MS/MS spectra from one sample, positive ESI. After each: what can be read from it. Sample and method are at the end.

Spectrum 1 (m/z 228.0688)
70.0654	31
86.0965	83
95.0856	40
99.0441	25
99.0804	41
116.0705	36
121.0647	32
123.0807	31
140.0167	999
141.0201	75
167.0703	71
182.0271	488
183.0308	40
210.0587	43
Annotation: Likely formula C10H13NO3S ([M+H]+, ion C10H14NO3S+). It comes off at 110 s.
Annotated peaks: m/z 210.0587 C10H12NO2S+ (loss of H2O); m/z 182.0271 C8H8NO2S+ (loss of C2H6O); m/z 167.0703 C9H11O3+ (loss of CH3NS); m/z 140.0167 C6H6NOS+ (loss of C4H8O2); m/z 99.0804 C6H11O+; m/z 95.0856 C7H11+

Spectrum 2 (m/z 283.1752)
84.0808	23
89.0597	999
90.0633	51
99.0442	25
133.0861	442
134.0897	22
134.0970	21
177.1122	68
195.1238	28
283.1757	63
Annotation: Neutral formula C12H26O7 ([M+H]+); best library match Hexaethylene glycol, SMILES OCCOCCOCCOCCOCCOCCO. (Organic oxygen compounds > Organooxygen compounds). It comes off at 113 s.
Annotated peaks: m/z 283.1757 precursor; m/z 177.1122 C8H17O4+; m/z 133.0861 C6H13O3+; m/z 89.0597 C4H9O2+

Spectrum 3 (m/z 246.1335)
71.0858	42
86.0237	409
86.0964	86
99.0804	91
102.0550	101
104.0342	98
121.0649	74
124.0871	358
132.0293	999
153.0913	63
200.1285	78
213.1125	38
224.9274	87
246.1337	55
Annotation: Likely formula C11H19NO5 ([M+H]+, ion C11H20NO5+). Likely class: Carboxylic acids and derivatives. It comes off at 116 s.
Annotated peaks: m/z 246.1337 precursor; m/z 200.1285 C10H18NO3+ (loss of CH2O2); m/z 153.0913 C9H13O2+ (loss of C2H7NO3); m/z 132.0293 C4H6NO4+; m/z 121.0649 C8H9O+; m/z 104.0342 C3H6NO3+; m/z 102.0550 C4H8NO2+; m/z 99.0804 C6H11O+; m/z 86.0964 C5H12N+; m/z 86.0237 C3H4NO2+; m/z 71.0858 C5H11+
Candidates for C11H19NO5 [M+H]+, with the chance of each: CCCCCC(=O)CC(NCC(=O)O)C(=O)O (in silico) (21%); something else (79%)

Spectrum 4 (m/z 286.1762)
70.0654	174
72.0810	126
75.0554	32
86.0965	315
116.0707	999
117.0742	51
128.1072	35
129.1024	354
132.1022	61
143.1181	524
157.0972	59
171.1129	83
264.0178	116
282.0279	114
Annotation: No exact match. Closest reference: Leucylproline, CC(C)CC(N)C(=O)N1CCCC1C(=O)O ([M+H]+ 229.1547), shifted by +57.0215 (+C2H3NO). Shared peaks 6, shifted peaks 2. So [M+H]+ of C13H23N3O4. Treat the relationship as a lead only. It comes off at 117 s.
Annotated peaks: m/z 143.1181 C7H15N2O+; m/z 132.1022 C6H14NO2+; m/z 129.1024 C6H13N2O+; m/z 116.0707 C5H10NO2+; m/z 86.0965 C5H12N+; m/z 72.0810 C4H10N+; m/z 70.0654 C4H8N+

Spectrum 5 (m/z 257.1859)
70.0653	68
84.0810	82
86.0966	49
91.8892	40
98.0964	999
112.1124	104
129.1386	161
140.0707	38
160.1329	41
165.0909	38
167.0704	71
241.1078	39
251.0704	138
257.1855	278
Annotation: Likely formula C13H24N2O3 ([M+H]+, ion C13H25N2O3+). Likely class: Carboxylic acids and derivatives. It comes off at 121 s.
Annotated peaks: m/z 257.1855 precursor; m/z 160.1329 C8H18NO2+ (loss of C5H7NO); m/z 129.1386 C7H17N2+; m/z 112.1124 C7H14N+; m/z 98.0964 C6H12N+; m/z 86.0966 C5H12N+; m/z 84.0810 C5H10N+; m/z 70.0653 C4H8N+

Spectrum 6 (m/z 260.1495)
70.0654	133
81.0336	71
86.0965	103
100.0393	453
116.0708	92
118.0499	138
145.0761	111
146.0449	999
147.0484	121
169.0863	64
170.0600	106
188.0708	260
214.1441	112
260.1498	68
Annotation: Likely formula C12H21NO5 ([M+H]+, ion C12H22NO5+). Likely class: Carboxylic acids and derivatives. It comes off at 122 s.
Annotated peaks: m/z 260.1498 precursor; m/z 214.1441 C11H20NO3+ (loss of CH2O2); m/z 169.0863 C9H13O3+ (loss of C3H9NO2); m/z 146.0449 C5H8NO4+; m/z 118.0499 C4H8NO3+; m/z 116.0708 C5H10NO2+; m/z 100.0393 C4H6NO2+; m/z 86.0965 C5H12N+; m/z 81.0336 C5H5O+; m/z 70.0654 C4H8N+

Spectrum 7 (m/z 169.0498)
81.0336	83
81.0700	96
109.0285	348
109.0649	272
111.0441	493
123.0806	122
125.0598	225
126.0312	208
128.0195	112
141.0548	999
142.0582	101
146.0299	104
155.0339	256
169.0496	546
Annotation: Composition C8H9O4+; not identified further. It comes off at 124 s.
Annotated peaks: m/z 169.0496 precursor; m/z 155.0339 C7H7O4+ (loss of CH2); m/z 141.0548 C7H9O3+ (loss of CO); m/z 126.0312 C6H6O3+•; m/z 125.0598 C7H9O2+ (loss of CO2); m/z 111.0441 C6H7O2+ (loss of C2H2O2); m/z 109.0285 C6H5O2+ (loss of C2H4O2); m/z 81.0700 C6H9+ (loss of C2O4); m/z 81.0336 C5H5O+ (loss of C3H4O3)

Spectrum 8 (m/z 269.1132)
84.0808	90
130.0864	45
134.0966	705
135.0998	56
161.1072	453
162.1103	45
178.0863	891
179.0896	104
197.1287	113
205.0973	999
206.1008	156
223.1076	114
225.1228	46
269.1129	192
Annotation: Likely formula C12H16N2O5 ([M+H]+, ion C12H17N2O5+). Likely class: Carboxylic acids and derivatives. It comes off at 125 s.
Annotated peaks: m/z 269.1129 precursor; m/z 225.1228 C11H17N2O3+ (loss of CO2); m/z 223.1076 C11H15N2O3+ (loss of CH2O2); m/z 205.0973 C11H13N2O2+ (loss of CH2O2 + H2O); m/z 197.1287 C10H17N2O2+ (loss of C2O3); m/z 178.0863 C10H12NO2+ (loss of C2H5NO3); m/z 161.1072 C10H13N2+; m/z 134.0966 C9H12N+; m/z 130.0864 C6H12NO2+; m/z 84.0808 C5H10N+
Candidates for C12H16N2O5 [M+H]+, with the chance of each: NC(CCCCn1c(C=O)ccc1C(=O)O)C(=O)O (in silico) (18%); something else (82%)

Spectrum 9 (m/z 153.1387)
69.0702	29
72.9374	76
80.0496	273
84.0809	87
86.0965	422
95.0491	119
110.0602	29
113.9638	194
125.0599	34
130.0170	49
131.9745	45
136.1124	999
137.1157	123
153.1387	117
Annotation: Composition C9H17N2+; not identified further. It comes off at 125 s.
Annotated peaks: m/z 153.1387 precursor; m/z 136.1124 C9H14N+ (loss of NH3); m/z 86.0965 C5H12N+ (loss of C4H5N); m/z 84.0809 C5H10N+ (loss of C4H7N); m/z 80.0496 C5H6N+ (loss of C4H11N)

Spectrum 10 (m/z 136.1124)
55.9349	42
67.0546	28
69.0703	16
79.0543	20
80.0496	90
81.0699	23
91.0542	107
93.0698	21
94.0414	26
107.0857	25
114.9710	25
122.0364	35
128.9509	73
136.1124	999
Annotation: Composition C9H14N+; not identified further. It comes off at 126 s.
Annotated peaks: m/z 136.1124 precursor; m/z 107.0857 C8H11+ (loss of CH3N); m/z 93.0698 C7H9+ (loss of C2H5N); m/z 91.0542 C7H7+ (loss of C2H7N); m/z 81.0699 C6H9+ (loss of C3H5N); m/z 80.0496 C5H6N+ (loss of C4H8); m/z 79.0543 C6H7+ (loss of C3H7N); m/z 69.0703 C5H9+ (loss of C4H5N); m/z 67.0546 C5H7+ (loss of C4H7N)

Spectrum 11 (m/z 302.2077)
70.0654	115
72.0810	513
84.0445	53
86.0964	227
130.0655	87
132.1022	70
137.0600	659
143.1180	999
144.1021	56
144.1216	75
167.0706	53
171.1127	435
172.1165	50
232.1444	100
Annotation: Likely formula C14H27N3O4 ([M+H]+, ion C14H28N3O4+). It comes off at 128 s.
Annotated peaks: m/z 232.1444 C13H18N3O+ (loss of CH10O3); m/z 171.1127 C8H15N2O2+; m/z 144.1021 C7H14NO2+; m/z 143.1180 C7H15N2O+; m/z 137.0600 C8H9O2+; m/z 132.1022 C6H14NO2+; m/z 130.0655 C9H8N+; m/z 86.0964 C5H12N+; m/z 84.0445 C4H6NO+; m/z 72.0810 C4H10N+; m/z 70.0654 C4H8N+
Candidates for C14H27N3O4 [M+H]+, with the chance of each: Ala-Val-Leu, CC(C)CC(NC(=O)C(NC(=O)C(C)N)C(C)C)C(=O)O (19%); Ala-Val-Ile, CCC(C)C(NC(=O)C(NC(=O)C(C)N)C(C)C)C(=O)O (9%); something else (72%)

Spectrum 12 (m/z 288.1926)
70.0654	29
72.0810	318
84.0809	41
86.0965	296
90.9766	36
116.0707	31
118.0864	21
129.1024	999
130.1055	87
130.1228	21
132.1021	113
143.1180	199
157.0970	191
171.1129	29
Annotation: Likely formula C13H25N3O4 ([M+H]+, ion C13H26N3O4+). Likely class: Carboxylic acids and derivatives. It comes off at 128 s.
Annotated peaks: m/z 157.0970 C7H13N2O2+; m/z 143.1180 C7H15N2O+; m/z 132.1021 C6H14NO2+; m/z 129.1024 C6H13N2O+; m/z 86.0965 C5H12N+; m/z 84.0809 C5H10N+; m/z 72.0810 C4H10N+
Candidates for C13H25N3O4 [M+H]+, with the chance of each: Gly-Val-Leu, CC(C)CC(NC(=O)C(NC(=O)CN)C(C)C)C(=O)O (32%); Gly-Val-Ile, CCC(C)C(NC(=O)C(NC(=O)CN)C(C)C)C(=O)O (7%); something else (61%)

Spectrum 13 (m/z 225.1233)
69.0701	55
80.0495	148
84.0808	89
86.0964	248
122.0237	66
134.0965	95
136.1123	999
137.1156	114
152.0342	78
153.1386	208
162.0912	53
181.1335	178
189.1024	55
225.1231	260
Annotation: Likely formula C11H16N2O3 ([M+H]+, ion C11H17N2O3+). It comes off at 130 s.
Annotated peaks: m/z 225.1231 precursor; m/z 189.1024 C11H13N2O+ (loss of 2 H2O); m/z 181.1335 C10H17N2O+ (loss of CO2); m/z 162.0912 C10H12NO+ (loss of CH5NO2); m/z 153.1386 C9H17N2+ (loss of C2O3); m/z 152.0342 C7H6NO3+ (loss of C4H11N); m/z 136.1123 C9H14N+ (loss of C2H3NO3); m/z 134.0965 C9H12N+ (loss of C2H5NO3); m/z 122.0237 C6H4NO2+; m/z 86.0964 C5H12N+; m/z 84.0808 C5H10N+; m/z 80.0495 C5H6N+; m/z 69.0701 C5H9+
Candidates for C11H16N2O3 [M+H]+, with the chance of each: NCCCCCn1c(C=O)ccc1C(=O)O (in silico) (12%); something else (88%)

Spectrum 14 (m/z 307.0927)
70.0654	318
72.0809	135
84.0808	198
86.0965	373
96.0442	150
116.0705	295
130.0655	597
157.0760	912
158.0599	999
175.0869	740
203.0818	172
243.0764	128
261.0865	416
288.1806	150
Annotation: Likely formula C14H14N2O6 ([M+H]+, ion C14H15N2O6+). It comes off at 131 s.
Annotated peaks: m/z 261.0865 C13H13N2O4+ (loss of CH2O2); m/z 243.0764 C13H11N2O3+ (loss of CH2O2 + H2O); m/z 203.0818 C11H11N2O2+; m/z 175.0869 C10H11N2O+; m/z 158.0599 C10H8NO+; m/z 157.0760 C10H9N2+; m/z 130.0655 C9H8N+; m/z 116.0705 C5H10NO2+; m/z 96.0442 C5H6NO+; m/z 84.0808 C5H10N+; m/z 72.0809 C4H10N+; m/z 70.0654 C4H8N+

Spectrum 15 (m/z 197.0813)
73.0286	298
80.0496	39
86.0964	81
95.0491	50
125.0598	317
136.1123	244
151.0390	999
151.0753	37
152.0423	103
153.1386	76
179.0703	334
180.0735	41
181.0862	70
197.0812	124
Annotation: Likely formula C10H12O4 ([M+H]+, ion C10H13O4+). Likely class: Organooxygen compounds. It comes off at 131 s.
Annotated peaks: m/z 197.0812 precursor; m/z 179.0703 C10H11O3+ (loss of H2O); m/z 151.0390 C8H7O3+ (loss of C2H6O); m/z 125.0598 C7H9O2+ (loss of C3H4O2); m/z 95.0491 C6H7O+; m/z 73.0286 C3H5O2+
Candidates for C10H12O4 [M+H]+, with the chance of each: beta-Hydroxypropiovanillone, COc1cc(C(=O)CCO)ccc1O (12%); something else (88%)

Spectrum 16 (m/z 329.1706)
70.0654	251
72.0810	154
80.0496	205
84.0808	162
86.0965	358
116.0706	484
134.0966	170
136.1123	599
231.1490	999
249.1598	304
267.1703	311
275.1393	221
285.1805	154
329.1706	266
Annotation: Likely formula C15H24N2O6 ([M+H]+, ion C15H25N2O6+). It comes off at 132 s.
Annotated peaks: m/z 329.1706 precursor; m/z 285.1805 C14H25N2O4+ (loss of CO2); m/z 275.1393 C15H19N2O3+ (loss of 3 H2O); m/z 267.1703 C14H23N2O3+ (loss of CH2O3); m/z 249.1598 C14H21N2O2+ (loss of CH4O4); m/z 231.1490 C14H19N2O+ (loss of CH6O5); m/z 136.1123 C9H14N+; m/z 134.0966 C9H12N+; m/z 116.0706 C5H10NO2+; m/z 86.0965 C5H12N+; m/z 84.0808 C5H10N+; m/z 80.0496 C5H6N+; m/z 72.0810 C4H10N+; m/z 70.0654 C4H8N+
Candidates for C15H24N2O6 [M+H]+, with the chance of each: CC(C)CC(NC(=O)CC(O)C=O)C(=O)N1CCCC1C(=O)O (11%); something else (89%)

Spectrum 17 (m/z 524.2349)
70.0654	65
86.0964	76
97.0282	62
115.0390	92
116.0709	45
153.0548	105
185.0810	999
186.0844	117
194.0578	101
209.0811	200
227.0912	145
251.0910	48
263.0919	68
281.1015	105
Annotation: Likely formula C22H34O13 ([M+NH4]+, ion C22H38NO13+). Likely class: Organooxygen compounds. It comes off at 134 s.
Annotated peaks: m/z 281.1015 C14H17O6+; m/z 263.0919 C14H15O5+; m/z 251.0910 C13H15O5+; m/z 227.0912 C11H15O5+; m/z 209.0811 C11H13O4+; m/z 194.0578 C10H10O4+•; m/z 185.0810 C9H13O4+; m/z 153.0548 C8H9O3+; m/z 115.0390 C5H7O3+; m/z 97.0282 C5H5O2+

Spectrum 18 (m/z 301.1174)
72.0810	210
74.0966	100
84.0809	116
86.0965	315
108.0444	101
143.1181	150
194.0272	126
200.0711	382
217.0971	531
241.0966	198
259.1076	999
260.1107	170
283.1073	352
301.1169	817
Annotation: Likely formula C16H16N2O4 ([M+H]+, ion C16H17N2O4+). Likely class: Benzene and substituted derivatives. It comes off at 136 s.
Annotated peaks: m/z 301.1169 precursor; m/z 283.1073 C16H15N2O3+ (loss of H2O); m/z 259.1076 C14H15N2O3+ (loss of C2H2O); m/z 241.0966 C14H13N2O2+ (loss of C2H4O2); m/z 217.0971 C12H13N2O2+ (loss of C4H4O2); m/z 200.0711 C12H10NO2+; m/z 108.0444 C6H6NO+; m/z 84.0809 C5H10N+; m/z 72.0810 C4H10N+
Candidates for C16H16N2O4 [M+H]+, with the chance of each: CC(=O)Nc1ccc(O)c(-c2cc(NC(C)=O)ccc2O)c1 (27%); CC(=O)Nc1cc(-c2ccc(O)c(NC(C)=O)c2)ccc1O (15%); CC(=O)c1ccc(O)c(-c2cc(C(C)=O)c(N)c(N)c2O)c1 (5%); something else (53%)

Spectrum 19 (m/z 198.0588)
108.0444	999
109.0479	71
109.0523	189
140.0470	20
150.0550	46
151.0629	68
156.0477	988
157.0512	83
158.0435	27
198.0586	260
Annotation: Composition C9H12NO2S+; not identified further. It comes off at 141 s.
Annotated peaks: m/z 198.0586 precursor; m/z 156.0477 C7H10NOS+ (loss of C2H2O); m/z 150.0550 C8H8NO2+ (loss of CH4S); m/z 109.0523 C6H7NO+•; m/z 108.0444 C6H6NO+ (loss of C3H6OS)

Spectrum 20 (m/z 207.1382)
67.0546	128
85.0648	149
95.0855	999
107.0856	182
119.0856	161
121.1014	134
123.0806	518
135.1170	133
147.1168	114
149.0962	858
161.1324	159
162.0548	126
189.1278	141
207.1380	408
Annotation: Composition C13H19O2+; not identified further. It comes off at 141 s.
Annotated peaks: m/z 207.1380 precursor; m/z 189.1278 C13H17O+ (loss of H2O); m/z 161.1324 C12H17+ (loss of CH2O2); m/z 149.0962 C10H13O+ (loss of C3H6O); m/z 147.1168 C11H15+ (loss of C2H4O2); m/z 135.1170 C10H15+ (loss of C3H4O2); m/z 123.0806 C8H11O+ (loss of C5H8O); m/z 121.1014 C9H13+ (loss of C4H6O2); m/z 119.0856 C9H11+ (loss of C4H8O2); m/z 107.0856 C8H11+; m/z 95.0855 C7H11+; m/z 85.0648 C5H9O+; m/z 67.0546 C5H7+

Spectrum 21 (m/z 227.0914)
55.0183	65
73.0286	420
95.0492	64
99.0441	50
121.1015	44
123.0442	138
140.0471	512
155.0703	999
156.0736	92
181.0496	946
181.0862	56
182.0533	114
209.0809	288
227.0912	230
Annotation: Likely formula C11H14O5 ([M+H]+, ion C11H15O5+). Likely class: Organooxygen compounds. It comes off at 142 s.
Annotated peaks: m/z 227.0912 precursor; m/z 209.0809 C11H13O4+ (loss of H2O); m/z 181.0862 C10H13O3+ (loss of CH2O2); m/z 181.0496 C9H9O4+ (loss of C2H6O); m/z 155.0703 C8H11O3+ (loss of C3H4O2); m/z 140.0471 C7H8O3+•; m/z 123.0442 C7H7O2+; m/z 121.1015 C9H13+; m/z 99.0441 C5H7O2+; m/z 95.0492 C6H7O+; m/z 73.0286 C3H5O2+; m/z 55.0183 C3H3O+
Candidates for C11H14O5 [M+H]+, with the chance of each: COc1cc(C(=O)CCO)cc(OC)c1O (44%); COc1cc(C(=O)CCO)cc(CO)c1O (3%); something else (53%)

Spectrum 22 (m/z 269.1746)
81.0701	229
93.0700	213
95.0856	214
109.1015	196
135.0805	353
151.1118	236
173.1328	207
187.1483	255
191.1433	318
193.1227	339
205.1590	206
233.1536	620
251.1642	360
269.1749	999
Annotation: Formula only (level 4): ion C15H25O4+; adduct uncertain. It comes off at 142 s.
Annotated peaks: m/z 269.1749 precursor; m/z 251.1642 C15H23O3+ (loss of H2O); m/z 233.1536 C15H21O2+ (loss of 2 H2O); m/z 205.1590 C14H21O+ (loss of CH2O2 + H2O); m/z 193.1227 C12H17O2+ (loss of C3H8O2); m/z 191.1433 C13H19O+ (loss of C2H6O3); m/z 187.1483 C14H19+ (loss of CH6O4); m/z 173.1328 C13H17+ (loss of C2H8O4); m/z 151.1118 C10H15O+; m/z 135.0805 C9H11O+; m/z 109.1015 C8H13+; m/z 95.0856 C7H11+; m/z 93.0700 C7H9+; m/z 81.0701 C6H9+

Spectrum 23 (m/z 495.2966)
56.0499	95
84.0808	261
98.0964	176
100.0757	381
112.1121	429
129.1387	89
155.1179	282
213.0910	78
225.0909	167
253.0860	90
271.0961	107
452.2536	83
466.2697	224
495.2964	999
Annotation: Likely formula C28H38N4O4 ([M+H]+, ion C28H39N4O4+). Likely class: Macrolactams. It comes off at 142 s.
Annotated peaks: m/z 495.2964 precursor; m/z 466.2697 C27H36N3O4+ (loss of CH3N); m/z 452.2536 C26H34N3O4+ (loss of C2H5N); m/z 271.0961 C16H15O4+; m/z 253.0860 C16H13O3+; m/z 225.0909 C15H13O2+; m/z 213.0910 C14H13O2+; m/z 155.1179 C8H15N2O+; m/z 129.1387 C7H17N2+; m/z 112.1121 C7H14N+; m/z 100.0757 C5H10NO+; m/z 98.0964 C6H12N+; m/z 84.0808 C5H10N+; m/z 56.0499 C3H6N+
Candidates for C28H38N4O4 [M+H]+, with the chance of each: O=C1CC2NCCCNCCCCN(CCCN1)C(=O)CCc1ccc(O)c(c1)Oc1ccc2cc1 (in silico) (17%); O=C1CC2NCCCNCCCCN(CCCN1)C(=O)C(Cc1ccc(O)cc1)c1cc2ccc1O (in silico) (3%); something else (80%)

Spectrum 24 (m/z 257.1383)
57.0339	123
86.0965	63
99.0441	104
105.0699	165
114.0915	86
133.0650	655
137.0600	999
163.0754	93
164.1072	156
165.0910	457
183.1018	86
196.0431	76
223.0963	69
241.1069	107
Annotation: Likely formula C13H20O5 ([M+H]+, ion C13H21O5+). It comes off at 143 s.
Annotated peaks: m/z 241.1069 C12H17O5+ (loss of CH4); m/z 223.0963 C12H15O4+ (loss of CH6O); m/z 183.1018 C10H15O3+ (loss of C3H6O2); m/z 165.0910 C10H13O2+ (loss of C3H8O3); m/z 163.0754 C10H11O2+ (loss of C3H10O3); m/z 137.0600 C8H9O2+; m/z 133.0650 C9H9O+; m/z 105.0699 C8H9+; m/z 99.0441 C5H7O2+; m/z 57.0339 C3H5O+
Candidates for C13H20O5 [M+H]+, with the chance of each: 2-[4-(3-Hydroxypropyl)-2-methoxyphenoxy]-1,3-propanediol, COc1cc(CCCO)ccc1OC(CO)CO (17%); something else (83%)

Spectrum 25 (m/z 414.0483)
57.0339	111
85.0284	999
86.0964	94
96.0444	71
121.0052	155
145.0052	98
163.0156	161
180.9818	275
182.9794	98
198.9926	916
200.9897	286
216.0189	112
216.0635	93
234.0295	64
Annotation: Composition C12H23Cl3NO8+; not identified further. Likely class: Organooxygen compounds. It comes off at 145 s.
Annotated peaks: m/z 234.0295 C6H14Cl2NO4+; m/z 216.0635 C6H15ClNO5+; m/z 216.0189 C6H12Cl2NO3+; m/z 198.9926 C6H9Cl2O3+; m/z 180.9818 C6H7Cl2O2+; m/z 163.0156 C6H8ClO3+; m/z 145.0052 C6H6ClO2+; m/z 121.0052 C4H6ClO2+; m/z 85.0284 C4H5O2+; m/z 57.0339 C3H5O+

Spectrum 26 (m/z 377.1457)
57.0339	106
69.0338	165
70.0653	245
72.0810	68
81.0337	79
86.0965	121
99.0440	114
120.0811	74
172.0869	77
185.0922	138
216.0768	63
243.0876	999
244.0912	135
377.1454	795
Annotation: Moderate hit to Riboflavin, Cc1cc2nc3c(=O)[nH]c(=O)nc-3n(CC(O)C(O)C(O)CO)c2cc1C; C17H20N4O6 as [M+H]+. The formula is firmer than the structure. Class: Pteridines and derivatives. It comes off at 147 s.
Annotated peaks: m/z 377.1454 precursor; m/z 243.0876 C12H11N4O2+; m/z 216.0768 C11H10N3O2+; m/z 172.0869 C10H10N3+; m/z 99.0440 C5H7O2+; m/z 81.0337 C5H5O+; m/z 69.0338 C4H5O+; m/z 57.0339 C3H5O+

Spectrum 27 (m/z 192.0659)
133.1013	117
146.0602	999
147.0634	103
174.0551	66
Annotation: Composition C10H10NO3+; not identified further. Likely class: Indoles and derivatives. It comes off at 147 s.
Annotated peaks: m/z 174.0551 C10H8NO2+ (loss of H2O); m/z 146.0602 C9H8NO+ (loss of CH2O2)

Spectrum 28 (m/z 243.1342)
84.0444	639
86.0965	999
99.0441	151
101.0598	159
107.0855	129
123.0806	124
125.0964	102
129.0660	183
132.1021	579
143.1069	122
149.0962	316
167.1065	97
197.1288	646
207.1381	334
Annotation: Likely formula C11H18N2O4 ([M+H]+, ion C11H19N2O4+). Likely class: Carboxylic acids and derivatives. It comes off at 148 s.
Annotated peaks: m/z 197.1288 C10H17N2O2+ (loss of CH2O2); m/z 167.1065 C10H15O2+ (loss of CH4N2O2); m/z 149.0962 C10H13O+ (loss of CH6N2O3); m/z 143.1069 C8H15O2+; m/z 132.1021 C6H14NO2+; m/z 129.0660 C5H9N2O2+; m/z 125.0964 C8H13O+; m/z 123.0806 C8H11O+; m/z 107.0855 C8H11+; m/z 101.0598 C5H9O2+; m/z 99.0441 C5H7O2+; m/z 86.0965 C5H12N+; m/z 84.0444 C4H6NO+
Candidates for C11H18N2O4 [M+H]+, with the chance of each: Pyroglutamylleucine, CC(C)CC(NC(=O)C1CCC(=O)N1)C(=O)O (13%); CC(C)CC1NC(=O)C(CCC(=O)O)NC1=O (3%); something else (84%)

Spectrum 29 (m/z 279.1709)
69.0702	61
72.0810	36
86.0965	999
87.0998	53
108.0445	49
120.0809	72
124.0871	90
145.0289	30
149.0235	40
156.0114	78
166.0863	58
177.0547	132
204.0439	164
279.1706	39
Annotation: Likely formula C15H22N2O3 ([M+H]+, ion C15H23N2O3+). Likely class: Carboxylic acids and derivatives. It comes off at 149 s.
Annotated peaks: m/z 279.1706 precursor; m/z 177.0547 C10H9O3+; m/z 166.0863 C9H12NO2+; m/z 120.0809 C8H10N+; m/z 108.0445 C6H6NO+; m/z 86.0965 C5H12N+; m/z 69.0702 C5H9+
Candidates for C15H22N2O3 [M+H]+, with the chance of each: H-Ile-Phe, CCC(C)C(N)C(=O)NC(Cc1ccccc1)C(=O)O (16%); H-Leu-Phe-OH, CC(C)CC(N)C(=O)NC(Cc1ccccc1)C(=O)O (12%); something else (72%)

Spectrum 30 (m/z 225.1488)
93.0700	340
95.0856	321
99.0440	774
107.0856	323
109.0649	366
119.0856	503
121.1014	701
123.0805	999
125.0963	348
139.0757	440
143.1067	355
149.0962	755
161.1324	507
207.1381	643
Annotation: Level 4: C13H21O3+. It comes off at 150 s.
Annotated peaks: m/z 207.1381 C13H19O2+ (loss of H2O); m/z 161.1324 C12H17+ (loss of CH2O2 + H2O); m/z 149.0962 C10H13O+ (loss of C3H8O2); m/z 143.1067 C8H15O2+ (loss of C5H6O); m/z 139.0757 C8H11O2+ (loss of C5H10O); m/z 125.0963 C8H13O+; m/z 123.0805 C8H11O+; m/z 121.1014 C9H13+; m/z 119.0856 C9H11+; m/z 109.0649 C7H9O+; m/z 107.0856 C8H11+; m/z 99.0440 C5H7O2+; m/z 95.0856 C7H11+; m/z 93.0700 C7H9+

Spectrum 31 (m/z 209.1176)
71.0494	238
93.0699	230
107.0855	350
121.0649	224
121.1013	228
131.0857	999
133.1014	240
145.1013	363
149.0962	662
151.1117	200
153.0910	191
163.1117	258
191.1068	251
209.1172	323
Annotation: Composition C12H17O3+; not identified further. It comes off at 150 s.
Annotated peaks: m/z 209.1172 precursor; m/z 191.1068 C12H15O2+ (loss of H2O); m/z 163.1117 C11H15O+ (loss of CH2O2); m/z 153.0910 C9H13O2+ (loss of C3H4O); m/z 151.1117 C10H15O+ (loss of C2H2O2); m/z 149.0962 C10H13O+ (loss of C2H4O2); m/z 145.1013 C11H13+ (loss of CH2O2 + H2O); m/z 133.1014 C10H13+ (loss of C2H4O3); m/z 131.0857 C10H11+ (loss of C2H6O3); m/z 121.1013 C9H13+ (loss of C3H4O3); m/z 121.0649 C8H9O+ (loss of C4H8O2); m/z 107.0855 C8H11+; m/z 93.0699 C7H9+; m/z 71.0494 C4H7O+

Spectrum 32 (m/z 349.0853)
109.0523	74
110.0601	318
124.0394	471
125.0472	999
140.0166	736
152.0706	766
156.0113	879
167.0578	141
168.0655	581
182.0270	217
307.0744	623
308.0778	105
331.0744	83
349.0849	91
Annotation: Likely formula C16H16N2O5S ([M+H]+, ion C16H17N2O5S+). It comes off at 153 s.
Annotated peaks: m/z 349.0849 precursor; m/z 331.0744 C16H15N2O4S+ (loss of H2O); m/z 307.0744 C14H15N2O4S+ (loss of C2H2O); m/z 182.0270 C8H8NO2S+; m/z 168.0655 C8H10NO3+; m/z 167.0578 C8H9NO3+•; m/z 156.0113 C6H6NO2S+; m/z 152.0706 C8H10NO2+; m/z 140.0166 C6H6NOS+; m/z 125.0472 C6H7NO2+•; m/z 124.0394 C6H6NO2+; m/z 110.0601 C6H8NO+

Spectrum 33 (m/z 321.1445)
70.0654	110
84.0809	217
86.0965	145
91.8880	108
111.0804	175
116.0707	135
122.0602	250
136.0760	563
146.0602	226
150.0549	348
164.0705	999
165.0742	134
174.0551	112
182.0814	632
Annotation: Best ion formula, uncertain: C16H21N2O5+. This ion alone may not settle the call. It comes off at 155 s.
Annotated peaks: m/z 182.0814 C9H12NO3+; m/z 174.0551 C10H8NO2+; m/z 164.0705 C9H10NO2+; m/z 150.0549 C8H8NO2+; m/z 146.0602 C9H8NO+; m/z 136.0760 C8H10NO+; m/z 122.0602 C7H8NO+; m/z 116.0707 C5H10NO2+; m/z 111.0804 C7H11O+; m/z 86.0965 C5H12N+; m/z 84.0809 C5H10N+; m/z 70.0654 C4H8N+

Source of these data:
Species: Homo sapiens
Mass spectrometer: Q Exactive
Clinical group: schizophrenia
Material: stool
Method: positive mode, Q Exactive
Data set: Schizophrenia and aging study
Repository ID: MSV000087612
